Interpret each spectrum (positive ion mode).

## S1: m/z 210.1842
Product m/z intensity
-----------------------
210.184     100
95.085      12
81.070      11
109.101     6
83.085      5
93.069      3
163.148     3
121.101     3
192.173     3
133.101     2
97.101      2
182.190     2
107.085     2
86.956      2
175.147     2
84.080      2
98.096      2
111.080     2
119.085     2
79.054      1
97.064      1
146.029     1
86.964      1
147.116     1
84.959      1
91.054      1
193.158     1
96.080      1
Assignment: Composition C13H24NO+; not identified further. It comes off at 543 s.
Assigned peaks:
- 79.054 = C6H7+
- 81.070 = C6H9+
- 83.085 = C6H11+
- 84.080 = C5H10N+
- 91.054 = C7H7+
- 93.069 = C7H9+
- 95.085 = C7H11+
- 96.080 = C6H10N+
- 97.064 = C6H9O+
- 97.101 = C7H13+
- 98.096 = C6H12N+
- 107.085 = C8H11+
- 109.101 = C8H13+
- 111.080 = C7H11O+
- 121.101 = C9H13+
- 133.101 = C10H13+
- 147.116 = C11H15+
- 163.148 = C12H19+
- 175.147 = C13H19+
- 182.190 = C12H24N+
- 192.173 = C13H22N+
- 193.158 = C13H21O+
- 210.184 = precursor

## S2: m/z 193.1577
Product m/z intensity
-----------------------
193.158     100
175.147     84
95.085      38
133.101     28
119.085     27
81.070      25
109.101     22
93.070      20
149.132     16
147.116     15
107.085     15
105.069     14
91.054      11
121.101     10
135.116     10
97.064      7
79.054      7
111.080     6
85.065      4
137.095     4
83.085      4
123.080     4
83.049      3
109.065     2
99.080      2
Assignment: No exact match. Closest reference: FA 14:1 ([M+H-H2O]+ 209.1900), shifted by -16.0313 (-CH4). Ion formula C13H21O+. Treat the relationship as a lead only. It comes off at 559 s.
Assigned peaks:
- 79.054 = C6H7+
- 81.070 = C6H9+
- 83.049 = C5H7O+
- 83.085 = C6H11+
- 85.065 = C5H9O+
- 91.054 = C7H7+
- 93.070 = C7H9+
- 95.085 = C7H11+
- 97.064 = C6H9O+
- 99.080 = C6H11O+
- 105.069 = C8H9+
- 107.085 = C8H11+
- 109.065 = C7H9O+
- 109.101 = C8H13+
- 111.080 = C7H11O+
- 119.085 = C9H11+
- 121.101 = C9H13+
- 123.080 = C8H11O+
- 133.101 = C10H13+
- 135.116 = C10H15+
- 137.095 = C9H13O+
- 147.116 = C11H15+
- 149.132 = C11H17+
- 175.147 = C13H19+
- 193.158 = precursor

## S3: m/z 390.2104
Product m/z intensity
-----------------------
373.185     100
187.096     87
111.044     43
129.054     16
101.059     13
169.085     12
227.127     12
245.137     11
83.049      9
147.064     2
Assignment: Composition C18H32NO8+; not identified further. Likely class: Carboxylic acids and derivatives. It comes off at 539 s.
Assigned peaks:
- 83.049 = C5H7O+
- 101.059 = C5H9O2+
- 111.044 = C6H7O2+
- 129.054 = C6H9O3+
- 169.085 = C9H13O3+
- 187.096 = C9H15O4+
- 227.127 = C12H19O4+
- 245.137 = C12H21O5+
- 373.185 = C18H29O8+

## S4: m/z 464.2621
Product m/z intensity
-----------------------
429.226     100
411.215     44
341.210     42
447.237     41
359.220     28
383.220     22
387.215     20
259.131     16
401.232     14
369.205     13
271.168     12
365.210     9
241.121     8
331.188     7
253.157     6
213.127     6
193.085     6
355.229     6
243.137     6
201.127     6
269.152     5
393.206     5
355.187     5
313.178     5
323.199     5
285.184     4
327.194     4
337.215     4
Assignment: Ion C25H38NO7+, likely [M+NH4]+ of C25H34O7; structure open. It comes off at 524 s.
Assigned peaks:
- 193.085 = C11H13O3+
- 201.127 = C14H17O+
- 213.127 = C15H17O+
- 241.121 = C16H17O2+
- 243.137 = C16H19O2+
- 253.157 = C18H21O+
- 259.131 = C16H19O3+
- 269.152 = C18H21O2+
- 271.168 = C18H23O2+
- 285.184 = C19H25O2+
- 313.178 = C20H25O3+
- 323.199 = C22H27O2+
- 327.194 = C21H27O3+
- 331.188 = C20H27O4+
- 337.215 = C23H29O2+
- 341.210 = C22H29O3+
- 359.220 = C22H31O4+
- 365.210 = C24H29O3+
- 369.205 = C23H29O4+
- 383.220 = C24H31O4+
- 387.215 = C23H31O5+
- 401.232 = C24H33O5+
- 411.215 = C25H31O5+
- 429.226 = C25H33O6+
- 447.237 = C25H35O7+

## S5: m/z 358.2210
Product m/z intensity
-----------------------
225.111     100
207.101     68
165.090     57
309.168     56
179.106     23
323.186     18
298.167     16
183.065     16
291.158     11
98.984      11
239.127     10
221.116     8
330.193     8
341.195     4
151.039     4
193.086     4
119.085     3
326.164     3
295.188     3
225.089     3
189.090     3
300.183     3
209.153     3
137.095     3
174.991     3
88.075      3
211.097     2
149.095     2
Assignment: Ion C18H32NO6+, likely [M+NH4]+ of C18H28O6; structure open. It comes off at 558 s.
Assigned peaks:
- 151.039 = C8H7O3+
- 165.090 = C10H13O2+
- 179.106 = C11H15O2+
- 183.065 = C9H11O4+
- 193.086 = C11H13O3+
- 225.111 = C12H17O4+
- 239.127 = C13H19O4+
- 291.158 = C17H23O4+
- 309.168 = C17H25O5+
- 341.195 = C18H29O6+

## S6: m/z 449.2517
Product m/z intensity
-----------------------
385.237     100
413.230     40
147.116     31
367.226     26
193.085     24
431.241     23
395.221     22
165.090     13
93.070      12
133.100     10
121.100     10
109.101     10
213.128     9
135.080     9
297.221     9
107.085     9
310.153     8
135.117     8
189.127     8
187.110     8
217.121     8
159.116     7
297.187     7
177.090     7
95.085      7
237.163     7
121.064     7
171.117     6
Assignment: Ion C25H37O7+, likely [M+H]+ of C25H36O7; structure open. It comes off at 529 s.
Assigned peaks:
- 93.070 = C7H9+
- 95.085 = C7H11+
- 107.085 = C8H11+
- 109.101 = C8H13+
- 121.064 = C8H9O+
- 121.100 = C9H13+
- 133.100 = C10H13+
- 135.080 = C9H11O+
- 135.117 = C10H15+
- 147.116 = C11H15+
- 159.116 = C12H15+
- 165.090 = C10H13O2+
- 177.090 = C11H13O2+
- 187.110 = C13H15O+
- 189.127 = C13H17O+
- 193.085 = C11H13O3+
- 217.121 = C14H17O2+
- 237.163 = C18H21+
- 297.221 = C21H29O+
- 367.226 = C24H31O3+
- 385.237 = C24H33O4+
- 395.221 = C25H31O4+
- 413.230 = C25H33O5+
- 431.241 = C25H35O6+

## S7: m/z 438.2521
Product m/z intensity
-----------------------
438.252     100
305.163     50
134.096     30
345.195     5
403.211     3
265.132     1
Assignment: Ion C29H32N3O+, likely [M+H]+ of C29H31N3O; structure open. It comes off at 565 s.
Assigned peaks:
- 134.096 = C9H12N+
- 305.163 = C20H21N2O+
- 345.195 = C23H25N2O+
- 438.252 = precursor

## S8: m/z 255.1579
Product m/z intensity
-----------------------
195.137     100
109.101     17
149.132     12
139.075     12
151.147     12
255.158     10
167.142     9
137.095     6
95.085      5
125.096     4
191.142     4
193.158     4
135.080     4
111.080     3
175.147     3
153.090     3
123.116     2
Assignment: Composition C14H23O4+; not identified further. It comes off at 503 s.
Assigned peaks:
- 95.085 = C7H11+
- 109.101 = C8H13+
- 125.096 = C8H13O+
- 137.095 = C9H13O+
- 139.075 = C8H11O2+
- 149.132 = C11H17+
- 151.147 = C11H19+
- 167.142 = C11H19O+
- 191.142 = C13H19O+
- 195.137 = C12H19O2+
- 255.158 = precursor

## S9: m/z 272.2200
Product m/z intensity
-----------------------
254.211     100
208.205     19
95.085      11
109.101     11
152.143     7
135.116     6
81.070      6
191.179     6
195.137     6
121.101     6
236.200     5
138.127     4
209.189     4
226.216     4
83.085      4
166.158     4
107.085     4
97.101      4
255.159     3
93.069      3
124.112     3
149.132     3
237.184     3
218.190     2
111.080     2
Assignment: Ion C15H30NO3+, likely [M+H]+ of C15H29NO3; structure open. It comes off at 527 s.
Assigned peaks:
- 81.070 = C6H9+
- 95.085 = C7H11+
- 109.101 = C8H13+
- 121.101 = C9H13+
- 135.116 = C10H15+
- 138.127 = C9H16N+
- 152.143 = C10H18N+
- 191.179 = C14H23+
- 195.137 = C12H19O2+
- 208.205 = C14H26N+
- 209.189 = C14H25O+
- 226.216 = C14H28NO+
- 236.200 = C15H26NO+
- 254.211 = C15H28NO2+
Candidates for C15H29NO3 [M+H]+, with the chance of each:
- 15-amino-15-oxopentadecanoic acid, NC(=O)CCCCCCCCCCCCCC(=O)O (in silico), p=0.16
- not listed, p=0.84

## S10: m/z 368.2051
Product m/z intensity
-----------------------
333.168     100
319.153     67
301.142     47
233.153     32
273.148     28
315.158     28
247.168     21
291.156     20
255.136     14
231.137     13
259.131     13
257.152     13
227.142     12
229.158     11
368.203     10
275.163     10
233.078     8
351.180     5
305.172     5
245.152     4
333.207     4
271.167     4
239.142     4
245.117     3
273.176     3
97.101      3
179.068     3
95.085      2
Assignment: Ion C19H30NO6+, likely [M+NH4]+ of C19H26O6; structure open. It comes off at 519 s.
Assigned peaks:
- 227.142 = C16H19O+
- 229.158 = C16H21O+
- 231.137 = C15H19O2+
- 233.153 = C15H21O2+
- 245.152 = C16H21O2+
- 247.168 = C16H23O2+
- 255.136 = C17H19O2+
- 257.152 = C17H21O2+
- 259.131 = C16H19O3+
- 271.167 = C18H23O2+
- 273.148 = C17H21O3+
- 275.163 = C17H23O3+
- 301.142 = C18H21O4+
- 315.158 = C19H23O4+
- 319.153 = C18H23O5+
- 333.168 = C19H25O5+
- 351.180 = C19H27O6+
- 368.203 = precursor
Candidates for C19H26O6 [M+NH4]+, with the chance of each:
- COC(=O)C(C)=CCCC(C)=CCC1(CC(=O)O)CC(=O)CCC1=O, p=0.30
- C=C1CC(O)C2C(C(=O)OCC23CCCC2(C)COC(OC)C23)C1=O, p=0.03
- not listed, p=0.67

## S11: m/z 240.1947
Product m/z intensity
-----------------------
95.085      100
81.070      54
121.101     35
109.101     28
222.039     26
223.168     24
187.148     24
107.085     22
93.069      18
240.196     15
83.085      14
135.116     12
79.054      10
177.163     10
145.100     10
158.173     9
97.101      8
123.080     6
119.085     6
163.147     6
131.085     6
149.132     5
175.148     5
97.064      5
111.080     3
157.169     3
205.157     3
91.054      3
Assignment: Composition C14H26NO2+; not identified further. It comes off at 511 s.
Assigned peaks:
- 79.054 = C6H7+
- 81.070 = C6H9+
- 83.085 = C6H11+
- 93.069 = C7H9+
- 95.085 = C7H11+
- 97.064 = C6H9O+
- 97.101 = C7H13+
- 107.085 = C8H11+
- 109.101 = C8H13+
- 119.085 = C9H11+
- 121.101 = C9H13+
- 123.080 = C8H11O+
- 131.085 = C10H11+
- 135.116 = C10H15+
- 145.100 = C11H13+
- 149.132 = C11H17+
- 163.147 = C12H19+
- 175.148 = C13H19+
- 177.163 = C13H21+
- 187.148 = C14H19+
- 223.168 = C14H23O2+
- 240.196 = precursor

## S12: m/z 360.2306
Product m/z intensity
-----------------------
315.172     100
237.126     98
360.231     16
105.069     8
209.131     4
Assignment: Composition C25H30NO+; not identified further. Likely class: Benzene and substituted derivatives. It comes off at 540 s.
Assigned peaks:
- 105.069 = C8H9+
- 209.131 = C16H17+
- 237.126 = C17H17O+
- 315.172 = C23H23O+
- 360.231 = precursor

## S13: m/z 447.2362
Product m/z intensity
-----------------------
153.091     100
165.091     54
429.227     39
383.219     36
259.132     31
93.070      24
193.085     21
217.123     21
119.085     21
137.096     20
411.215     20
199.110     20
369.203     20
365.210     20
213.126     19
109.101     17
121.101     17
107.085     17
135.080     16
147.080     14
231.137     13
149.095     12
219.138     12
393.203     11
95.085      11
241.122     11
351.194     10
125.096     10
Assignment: Composition C25H35O7+; not identified further. It comes off at 499 s.
Assigned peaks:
- 93.070 = C7H9+
- 95.085 = C7H11+
- 107.085 = C8H11+
- 109.101 = C8H13+
- 119.085 = C9H11+
- 121.101 = C9H13+
- 125.096 = C8H13O+
- 135.080 = C9H11O+
- 137.096 = C9H13O+
- 147.080 = C10H11O+
- 149.095 = C10H13O+
- 153.091 = C9H13O2+
- 165.091 = C10H13O2+
- 193.085 = C11H13O3+
- 199.110 = C14H15O+
- 213.126 = C15H17O+
- 231.137 = C15H19O2+
- 241.122 = C16H17O2+
- 259.132 = C16H19O3+
- 351.194 = C23H27O3+
- 365.210 = C24H29O3+
- 369.203 = C23H29O4+
- 383.219 = C24H31O4+
- 411.215 = C25H31O5+
- 429.227 = C25H33O6+

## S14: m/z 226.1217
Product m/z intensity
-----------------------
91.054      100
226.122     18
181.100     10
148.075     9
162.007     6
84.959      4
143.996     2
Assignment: Composition C15H16NO+; not identified further. It comes off at 538 s.
Assigned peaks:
- 91.054 = C7H7+
- 148.075 = C9H10NO+
- 181.100 = C14H13+
- 226.122 = precursor

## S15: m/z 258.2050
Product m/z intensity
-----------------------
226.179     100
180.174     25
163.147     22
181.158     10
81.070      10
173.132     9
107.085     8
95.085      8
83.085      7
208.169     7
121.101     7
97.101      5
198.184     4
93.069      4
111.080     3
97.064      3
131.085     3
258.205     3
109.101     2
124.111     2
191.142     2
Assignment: Composition C14H28NO3+; not identified further. Likely class: Fatty Acyls. It comes off at 544 s.
Assigned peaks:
- 81.070 = C6H9+
- 83.085 = C6H11+
- 95.085 = C7H11+
- 97.101 = C7H13+
- 107.085 = C8H11+
- 121.101 = C9H13+
- 163.147 = C12H19+
- 173.132 = C13H17+
- 180.174 = C12H22N+
- 181.158 = C12H21O+
- 198.184 = C12H24NO+
- 208.169 = C13H22NO+
- 226.179 = C13H24NO2+
- 258.205 = precursor

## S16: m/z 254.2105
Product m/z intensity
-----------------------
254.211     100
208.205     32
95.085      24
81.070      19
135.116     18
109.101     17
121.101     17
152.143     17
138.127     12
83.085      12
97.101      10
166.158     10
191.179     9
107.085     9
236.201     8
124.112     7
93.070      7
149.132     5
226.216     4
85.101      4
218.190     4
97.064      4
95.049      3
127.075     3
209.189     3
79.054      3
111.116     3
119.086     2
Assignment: Composition C15H28NO2+; not identified further. It comes off at 527 s.
Assigned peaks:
- 79.054 = C6H7+
- 81.070 = C6H9+
- 83.085 = C6H11+
- 85.101 = C6H13+
- 93.070 = C7H9+
- 95.049 = C6H7O+
- 95.085 = C7H11+
- 97.064 = C6H9O+
- 97.101 = C7H13+
- 107.085 = C8H11+
- 109.101 = C8H13+
- 111.116 = C8H15+
- 119.086 = C9H11+
- 121.101 = C9H13+
- 124.112 = C8H14N+
- 127.075 = C7H11O2+
- 135.116 = C10H15+
- 138.127 = C9H16N+
- 149.132 = C11H17+
- 152.143 = C10H18N+
- 166.158 = C11H20N+
- 191.179 = C14H23+
- 208.205 = C14H26N+
- 209.189 = C14H25O+
- 218.190 = C15H24N+
- 226.216 = C14H28NO+
- 254.211 = precursor

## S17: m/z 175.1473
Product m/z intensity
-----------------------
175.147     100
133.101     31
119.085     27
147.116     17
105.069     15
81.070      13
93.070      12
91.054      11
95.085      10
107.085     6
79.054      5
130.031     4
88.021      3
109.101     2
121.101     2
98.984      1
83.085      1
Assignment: Composition C13H19+; not identified further. Possibly formed in the source. It comes off at 560 s.
Assigned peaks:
- 79.054 = C6H7+
- 81.070 = C6H9+
- 91.054 = C7H7+
- 93.070 = C7H9+
- 95.085 = C7H11+
- 105.069 = C8H9+
- 107.085 = C8H11+
- 109.101 = C8H13+
- 119.085 = C9H11+
- 121.101 = C9H13+
- 133.101 = C10H13+
- 147.116 = C11H15+
- 175.147 = precursor

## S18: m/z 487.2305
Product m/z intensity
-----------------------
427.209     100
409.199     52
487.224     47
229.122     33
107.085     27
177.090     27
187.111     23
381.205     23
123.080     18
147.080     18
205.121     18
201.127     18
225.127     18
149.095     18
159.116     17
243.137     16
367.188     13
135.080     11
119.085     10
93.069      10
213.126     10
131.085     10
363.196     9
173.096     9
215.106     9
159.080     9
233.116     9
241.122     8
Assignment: Composition C27H35O8+; not identified further. It comes off at 514 s.
Assigned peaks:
- 93.069 = C7H9+
- 107.085 = C8H11+
- 119.085 = C9H11+
- 123.080 = C8H11O+
- 131.085 = C10H11+
- 135.080 = C9H11O+
- 147.080 = C10H11O+
- 149.095 = C10H13O+
- 159.080 = C11H11O+
- 159.116 = C12H15+
- 173.096 = C12H13O+
- 177.090 = C11H13O2+
- 187.111 = C13H15O+
- 201.127 = C14H17O+
- 205.121 = C13H17O2+
- 213.126 = C15H17O+
- 215.106 = C14H15O2+
- 225.127 = C16H17O+
- 229.122 = C15H17O2+
- 233.116 = C14H17O3+
- 241.122 = C16H17O2+
- 243.137 = C16H19O2+
- 367.188 = C23H27O4+
- 381.205 = C24H29O4+
- 409.199 = C25H29O5+
- 427.209 = C25H31O6+

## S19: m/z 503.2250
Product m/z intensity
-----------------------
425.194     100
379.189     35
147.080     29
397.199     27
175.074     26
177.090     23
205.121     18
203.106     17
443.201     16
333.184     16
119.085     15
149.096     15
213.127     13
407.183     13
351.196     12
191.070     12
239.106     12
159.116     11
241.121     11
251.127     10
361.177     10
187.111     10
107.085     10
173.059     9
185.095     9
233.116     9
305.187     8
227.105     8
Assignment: Composition C27H35O9+; not identified further. It comes off at 508 s.
Assigned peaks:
- 107.085 = C8H11+
- 119.085 = C9H11+
- 147.080 = C10H11O+
- 149.096 = C10H13O+
- 159.116 = C12H15+
- 173.059 = C11H9O2+
- 175.074 = C11H11O2+
- 177.090 = C11H13O2+
- 185.095 = C13H13O+
- 187.111 = C13H15O+
- 191.070 = C11H11O3+
- 203.106 = C13H15O2+
- 205.121 = C13H17O2+
- 213.127 = C15H17O+
- 227.105 = C15H15O2+
- 233.116 = C14H17O3+
- 239.106 = C16H15O2+
- 241.121 = C16H17O2+
- 251.127 = C14H19O4+
- 305.187 = C22H25O+
- 333.184 = C23H25O2+
- 361.177 = C24H25O3+
- 379.189 = C24H27O4+
- 397.199 = C24H29O5+
- 407.183 = C25H27O5+
- 425.194 = C25H29O6+

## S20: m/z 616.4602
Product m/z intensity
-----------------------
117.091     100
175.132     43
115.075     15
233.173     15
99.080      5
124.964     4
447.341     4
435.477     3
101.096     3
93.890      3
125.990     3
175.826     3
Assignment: [M+NH4]+ of C30H62O11: PPG (10), CC(O)COC(C)COC(C)COC(C)COC(C)COC(C)COC(C)COC(C)COC(C)COC(C)CO, or an isomer much like it. Likely class: Organooxygen compounds. It comes off at 543 s.
Assigned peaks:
- 99.080 = C6H11O+
- 115.075 = C6H11O2+
- 117.091 = C6H13O2+
- 175.132 = C9H19O3+
- 233.173 = C12H25O4+
Candidates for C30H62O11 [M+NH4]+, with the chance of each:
- PPG (10), CC(O)COC(C)COC(C)COC(C)COC(C)COC(C)COC(C)COC(C)COC(C)COC(C)CO, p=0.47
- CC(O)COC(C)COC(C)COC(C)COC(C)COCC(C)OCC(C)OCC(C)OCC(C)OCC(C)O, p=0.10
- not listed, p=0.43

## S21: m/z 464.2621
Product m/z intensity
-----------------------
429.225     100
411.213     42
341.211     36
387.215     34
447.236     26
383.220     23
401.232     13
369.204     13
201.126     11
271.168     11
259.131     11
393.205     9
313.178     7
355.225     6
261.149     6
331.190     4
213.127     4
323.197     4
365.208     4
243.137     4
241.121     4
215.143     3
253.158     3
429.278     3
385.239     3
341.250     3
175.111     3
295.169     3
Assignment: Ion C25H38NO7+, likely [M+NH4]+ of C25H34O7; structure open. It comes off at 546 s.
Assigned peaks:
- 201.126 = C14H17O+
- 213.127 = C15H17O+
- 259.131 = C16H19O3+
- 271.168 = C18H23O2+
- 313.178 = C20H25O3+
- 341.211 = C22H29O3+
- 355.225 = C23H31O3+
- 369.204 = C23H29O4+
- 383.220 = C24H31O4+
- 387.215 = C23H31O5+
- 393.205 = C25H29O4+
- 401.232 = C24H33O5+
- 411.213 = C25H31O5+
- 429.225 = C25H33O6+
- 447.236 = C25H35O7+

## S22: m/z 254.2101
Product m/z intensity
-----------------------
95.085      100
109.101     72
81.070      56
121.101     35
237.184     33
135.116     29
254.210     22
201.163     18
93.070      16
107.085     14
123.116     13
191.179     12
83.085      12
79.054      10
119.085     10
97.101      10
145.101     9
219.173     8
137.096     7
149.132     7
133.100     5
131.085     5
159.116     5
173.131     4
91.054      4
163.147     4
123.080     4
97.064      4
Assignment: Composition C15H28NO2+; not identified further. It comes off at 556 s.
Assigned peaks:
- 79.054 = C6H7+
- 81.070 = C6H9+
- 83.085 = C6H11+
- 91.054 = C7H7+
- 93.070 = C7H9+
- 95.085 = C7H11+
- 97.101 = C7H13+
- 107.085 = C8H11+
- 109.101 = C8H13+
- 119.085 = C9H11+
- 121.101 = C9H13+
- 123.116 = C9H15+
- 131.085 = C10H11+
- 133.100 = C10H13+
- 135.116 = C10H15+
- 137.096 = C9H13O+
- 149.132 = C11H17+
- 159.116 = C12H15+
- 173.131 = C13H17+
- 191.179 = C14H23+
- 201.163 = C15H21+
- 219.173 = C15H23O+
- 237.184 = C15H25O2+
- 254.210 = precursor

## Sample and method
Source given for the study: environmental samples
Mass spectrometer: Q Exactive
Study design: Non-targeted LC-MS/MS of dissolved organic matter extracted from Amazon rain-forest soil water. Samples appear to be taken at several sites, replicate plots and depths or times, alongside blanks and QC runs.
Run details: method: C18 reverse phase, positive mode, Q Exactive; material: soil dissolved organic matter; extract: solid phase extraction (PPL), methanol; setting: Amazon rain-forest soil
Title: Soil DOM
